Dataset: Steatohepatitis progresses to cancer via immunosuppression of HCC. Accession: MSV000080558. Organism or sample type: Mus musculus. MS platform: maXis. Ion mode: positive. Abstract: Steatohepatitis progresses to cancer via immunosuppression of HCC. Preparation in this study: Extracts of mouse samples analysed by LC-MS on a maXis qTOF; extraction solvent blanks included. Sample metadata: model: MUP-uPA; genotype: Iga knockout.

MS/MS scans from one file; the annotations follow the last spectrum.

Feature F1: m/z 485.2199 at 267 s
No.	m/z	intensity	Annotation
1	80.9482	73
2	121.0643	51	C8H9O+
3	121.1018	42
4	145.0996	50	C11H13+
5	152.1025	49
6	159.1135	107
7	171.1072	43
8	179.0874	43	C11H15S+
9	183.1163	41	C14H15+
10	187.1543	46
11	197.1556	45
12	199.1484	79
13	209.1315	157	C16H17+
14	210.1344	66
15	211.1503	41	C13H23S+
16	227.1509	40
17	228.1420	50
18	234.1541	46
19	245.1555	40
20	247.1823	46
21	252.1825	43
22	275.1782	52	C21H23+
23	277.2075	58
24	311.2030	134
25	325.2178	42	C19H33O2S+ (C5H4O6 lost)
26	333.2265	188	C17H33O6+ (C7H4O2S lost)
27	351.2321	189	C21H35O2S+ (C3H2O6 lost)
28	352.2352	47
29	369.2425	1000	C21H37O3S+ (C3O5 lost)
30	370.2412	198
31	387.2530	570	C24H35O4+ (H2O4S lost)
32	388.2574	113
33	438.0193	59
34	445.2599	49
35	447.2798	88
36	485.2218	145	C24H37O8S+ precursor
Feature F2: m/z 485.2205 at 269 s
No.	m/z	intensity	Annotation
1	81.0672	100
2	83.0471	97
3	95.0836	106
4	123.0771	91
5	146.0997	100
6	155.0838	88	C12H11+
7	159.1212	112
8	161.1344	151	C9H21S+
9	167.0708	94
10	171.0784	193
11	197.1312	169	C15H17+
12	199.1454	133
13	209.1213	103
14	227.1399	142
15	230.8536	121
16	235.1434	127
17	245.1534	184	C16H21O2+
18	285.1882	100	C16H29O2S+
19	290.9419	100
20	302.1351	124	C14H22O7+•
21	311.2016	151	C18H31O2S+ (C6H6O6 lost)
22	318.0424	106
23	323.1620	97	C21H23O3+ (C3H14O5S lost)
24	329.1367	157
25	333.2219	157	C21H33OS+ (C3H4O7 lost)
26	351.2306	199
27	368.9688	109
28	369.1984	88
29	369.2458	1000	C21H37O3S+ (C3O5 lost)
30	370.2498	230
31	387.2533	701	C24H35O4+ (H2O4S lost)
32	388.2514	178
33	437.3217	88
34	438.1711	172	C22H30O7S+•
35	451.8518	88
36	467.2671	100
Feature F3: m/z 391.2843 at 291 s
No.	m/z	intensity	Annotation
1	119.0821	39
2	121.1001	47	C9H13+
3	131.0840	64	C10H11+
4	133.1006	77	C10H13+
5	143.0875	39
6	145.1030	93
7	147.1156	135	C11H15+
8	159.1151	63	C12H15+
9	161.1342	41
10	163.1428	36
11	169.0991	48
12	181.1335	36
13	185.1304	45
14	189.1272	38
15	199.1489	70
16	201.1602	86
17	213.1611	101
18	227.1823	43
19	233.1517	35
20	239.1784	50
21	245.1552	39
22	246.1574	37
23	247.1692	81	C16H23O2+ (C8H16O2 lost)
24	261.1835	67	C17H25O2+ (C7H14O2 lost)
25	299.2043	53
26	309.2549	71	C23H33+ (CH6O4 lost)
27	319.2432	79
28	337.2625	65
29	338.2569	83
30	355.2613	1000	C24H35O2+ (2 H2O lost)
31	356.2651	268
32	373.2720	469	C24H37O3+ (H2O lost)
33	374.2771	134
34	375.2905	38
35	389.2676	43
36	391.2867	230	C24H39O4+ precursor
Feature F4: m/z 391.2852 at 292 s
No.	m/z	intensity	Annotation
1	93.0680	40
2	105.0640	32
3	119.0843	73	C9H11+
4	121.1006	35
5	135.1179	45
6	143.0858	40
7	145.1008	69	C11H13+
8	146.0963	31
9	147.1158	54	C11H15+
10	149.1297	42
11	159.1129	65
12	161.1288	35
13	173.1320	46	C13H17+
14	187.1461	45	C14H19+
15	193.1230	74
16	201.1727	31
17	211.1501	39
18	213.1596	95
19	215.1755	42
20	227.1820	50
21	233.1488	48
22	239.1795	49
23	245.1554	77
24	247.1657	43
25	254.1968	33
26	261.1921	51
27	309.2575	101	C23H33+ (CH6O4 lost)
28	313.2205	32
29	319.2423	52	C24H31+ (H8O4 lost)
30	337.2526	114	C24H33O+ (3 H2O lost)
31	355.2621	1000	C24H35O2+ (2 H2O lost)
32	356.2641	174
33	373.2729	406	C24H37O3+ (H2O lost)
34	374.2765	116
35	389.2592	42
36	391.2821	255	C24H39O4+ precursor
Feature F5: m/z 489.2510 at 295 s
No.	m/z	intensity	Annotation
1	81.0690	40
2	117.0669	46
3	119.0850	125	C9H11+
4	135.1158	99	C10H15+
5	141.0891	40
6	159.1158	72	C12H15+
7	185.1325	61	C14H17+
8	203.0510	50	C12H11OS+
9	203.1405	56
10	207.1416	91
11	213.1642	62
12	227.1446	55	C13H23OS+
13	227.1784	58	C17H23+
14	228.0717	50
15	239.1851	40
16	241.1907	64
17	245.1443	47
18	278.2020	50
19	313.2190	110	C18H33O2S+ (C6H8O6 lost)
20	337.2518	62
21	343.1093	41
22	353.6577	66
23	355.2636	863	C21H39O2S+ (C3H2O6 lost)
24	356.2665	163
25	371.2613	85	C21H39O3S+ (C3H2O5 lost)
26	373.1820	46
27	373.2733	1000	C21H41O3S+ (C3O5 lost)
28	374.2647	93
29	391.2856	87
30	417.2659	41	C22H41O5S+ (C2O3 lost)
31	435.3267	64
32	445.2651	46
33	447.2629	53
34	482.0586	67
35	483.2507	49
36	487.1909	41
Feature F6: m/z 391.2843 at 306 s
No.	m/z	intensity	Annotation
1	81.0677	24
2	101.0588	23
3	109.1004	31
4	121.1001	28
5	131.0838	38
6	133.0972	30
7	135.1155	75	C10H15+
8	145.1008	65	C11H13+
9	147.1165	68	C11H15+
10	149.1315	47	C11H17+
11	159.1152	153	C12H15+
12	161.1322	79	C12H17+
13	165.1259	43	C11H17O+
14	173.1320	72	C13H17+
15	175.1448	31
16	177.1268	26
17	181.1212	42	C11H17O2+
18	187.1485	27
19	193.1190	46
20	195.1371	48	C12H19O2+ (C12H20O2 lost)
21	199.1480	52	C15H19+ (C9H20O4 lost)
22	213.1627	48	C16H21+ (C8H18O4 lost)
23	241.1956	23
24	255.2086	39
25	319.2439	46
26	337.2522	172	C24H33O+ (3 H2O lost)
27	338.2587	23
28	343.2690	29
29	345.2766	38
30	355.2634	1000	C24H35O2+ (2 H2O lost)
31	356.2667	205
32	357.2741	32
33	373.2737	789	C24H37O3+ (H2O lost)
34	374.2770	224
35	375.2798	37
36	391.2855	72	C24H39O4+ precursor
Feature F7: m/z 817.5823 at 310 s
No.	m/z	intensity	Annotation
1	135.1256	71
2	159.1122	131
3	173.1308	60	C13H17+
4	186.0948	75
5	186.1353	56
6	205.1244	96
7	212.0710	60
8	212.1493	69
9	259.0828	64
10	301.2251	56
11	315.2323	52
12	337.2556	106	C17H37O6+
13	342.9214	52
14	345.2773	75	C23H37O2+
15	353.2434	85
16	355.2639	931
17	355.3319	52
18	356.2697	435
19	373.2730	1000	C24H37O3+
20	373.3115	71
21	374.2766	387
22	387.2652	58	C28H35O+
23	391.2834	372	C24H39O4+
24	407.2615	56	C20H39O8+
25	409.2968	104
26	511.0122	56
27	615.9163	67
28	626.2556	62
29	674.7576	60
30	681.7247	91
31	688.5881	91
32	699.6795	67
33	726.0945	58
34	736.0657	54
35	816.0065	71
36	817.5703	116	C48H81O10+ precursor
Feature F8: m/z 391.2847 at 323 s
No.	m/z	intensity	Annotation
1	119.0859	40	C9H11+
2	133.0996	50	C10H13+
3	134.1289	37
4	135.1158	84	C10H15+
5	145.0988	68
6	147.1105	36
7	157.1070	56
8	159.1160	159	C12H15+
9	173.1318	39
10	177.1207	59
11	181.1253	51
12	185.1303	49
13	188.1441	38
14	207.1399	40
15	211.1460	56	C16H19+ (C8H20O4 lost)
16	221.1492	45
17	237.1749	55
18	238.9676	34
19	241.1950	35
20	245.1502	41
21	255.2079	35
22	272.2546	41
23	274.1948	37
24	275.2028	54
25	301.2197	47
26	337.2539	105
27	338.2570	109	C24H34O+•
28	353.2114	46
29	355.2614	803	C24H35O2+ (2 H2O lost)
30	356.2672	185
31	357.2704	68
32	372.2623	46
33	373.2736	1000	C24H37O3+ (H2O lost)
34	374.2794	190
35	375.2846	42
36	391.2843	861	C24H39O4+ precursor

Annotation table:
F1 (485.2199): The ion is C24H37O8S+.
F2 (485.2205): The ion is C24H37O8S+. (p = 0.91)
F3 (391.2843): The ion is C24H39O4+. (p = 1.00)
F4 (391.2852): The ion is C24H39O4+. (p = 1.00)
F5 (489.2510): Ion C24H41O8S+, likely [M+H]+ of C24H40O8S; structure open.
F6 (391.2843): The ion is C24H39O4+. (p = 1.00)
F7 (817.5823): The ion is C48H81O10+. (p = 0.98)
F8 (391.2847): The ion is C24H39O4+.
